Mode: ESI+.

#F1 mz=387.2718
strong (>30%): 205.130 [C10H18N2NaO+]
medium (5-30%): 178.118 206.132
weak (<5%): 179.123 202.126
The ion is C20H36N4NaO2+. Retention 3.5 min.

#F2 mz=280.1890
strong (>30%): 224.127 [C12H18NO3+] 280.189 [precursor]
medium (5-30%): 150.090 [C9H12NO+] 195.089 225.131
weak (<5%): 136.113 152.107 164.105 165.091 196.092
Ion C16H26NO3+, likely [M+H]+ of C16H25NO3; structure open. Retention 6.0 min.

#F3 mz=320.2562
strong (>30%): 257.225 [C19H29+]
medium (5-30%): 108.088 133.100 [C10H13+] 147.116 [C11H15+] 173.132 [C13H17+] 175.145 201.166 258.231 267.212 303.232 [C20H31O2+]
The ion is C20H34NO2+. Retention 7.2 min.

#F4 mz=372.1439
strong (>30%): 149.096 [C10H13O+] 260.018 [C13H10NOS2+] 316.080 [C17H18NOS2+] 372.142 [precursor]
medium (5-30%): 121.063 166.984 167.993 [C7H6NS2+] 261.023 317.082 318.082
Ion C21H26NOS2+, likely [M+H]+ of C21H25NOS2; structure open. Retention 7.8 min.
Chance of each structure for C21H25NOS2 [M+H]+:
CC(C)(C)c1cc(Sc2nc3ccccc3s2)cc(C(C)(C)C)c1O (in silico) 10%
CC(C)(C)c1cc(Sc2nc3ccccc3s2)c(O)c(C(C)(C)C)c1 (in silico) 6%
none of these 84%

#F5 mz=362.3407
strong (>30%): 105.068 [C8H9+]
medium (5-30%): 106.071 122.095 151.148 [C11H19+] 179.184 256.262 [C16H34NO+] 263.237 [C18H31O+] 280.261 [C18H34NO+] 360.318 362.340 [precursor]
The ion is C24H44NO+. Retention 8.1 min.

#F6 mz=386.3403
strong (>30%): 105.069 [C8H9+] 386.342 [precursor]
medium (5-30%): 97.103 103.057 106.072 122.096 [C8H12N+] 126.966 204.138 [C13H18NO+] 218.148 274.210
The ion is C26H44NO+. Retention 8.2 min.

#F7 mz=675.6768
strong (>30%): 338.342 [C22H44NO+]
medium (5-30%): 256.262 [C16H34NO+] 339.343
weak (<5%): 253.141 257.260 319.241 340.359 365.189 575.523 673.440
The ion is C44H87N2O2+. Retention 8.3 min.

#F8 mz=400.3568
strong (>30%): 105.069 [C8H9+] 400.359 [precursor]
medium (5-30%): 95.085 [C7H11+] 106.072 122.094 151.072 153.094 190.124 218.149 246.186 [C16H24NO+]
The ion is C27H46NO+. Likely class: Fatty Acyls. Retention 8.5 min.

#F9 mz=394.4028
strong (>30%): 312.324 [C20H42NO+]
medium (5-30%): 313.327 394.404 [precursor]
weak (<5%): 102.090 270.279 314.335
Ion C26H52NO+, likely [M+H]+ of C26H51NO; structure open. Likely class: Fatty Acyls. Retention 9.3 min.
Chance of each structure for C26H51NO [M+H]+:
CCCCCCCCCCCCCCCCCCCC(=O)NC1CCCCC1 (in silico) 17%
none of these 83%

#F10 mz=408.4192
strong (>30%): 326.340 [C21H44NO+]
medium (5-30%): 284.293 [C18H38NO+] 327.346 328.352 408.420 [precursor]
weak (<5%): 156.137 172.174 187.192 308.336 406.220
Ion C27H54NO+, likely [M+H]+ of C27H53NO; structure open. Retention 9.6 min.

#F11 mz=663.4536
strong (>30%): 439.205 [C26H32O4P+] 495.265 [C30H40O4P+] 551.329 [C34H48O4P+] 607.385
medium (5-30%): 440.206 496.271 497.272 552.336 608.401 663.448 [precursor]
Neutral formula C42H63O4P ([M+H]+); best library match Tris(2,4-di-tert-butylphenyl)phosphate, SMILES CC(C)(C)c1ccc(OP(=O)(Oc2ccc(C(C)(C)C)cc2C(C)(C)C)Oc2ccc(C(C)(C)C)cc2C(C)(C)C)c(C(C)(C)C)c1. Belongs to Organic phosphoric acids and derivatives. Retention 10.3 min.

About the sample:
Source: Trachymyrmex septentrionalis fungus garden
Mass spectrometer: maXis
Preparation in this study: Fungus garden extracted with DCM:MeOH 2:1; UPLC on Kinetex 1.7 um C18 column (50x2.1 mm) with maXis Q-TOF (Bruker) ESI MS/MS.
Method: C18 UHPLC, maXis Q-TOF ESI
Extract: DCM:MeOH 2:1
Material: fungus garden
Title: 20180213 NSF FGA metadata MassIVE
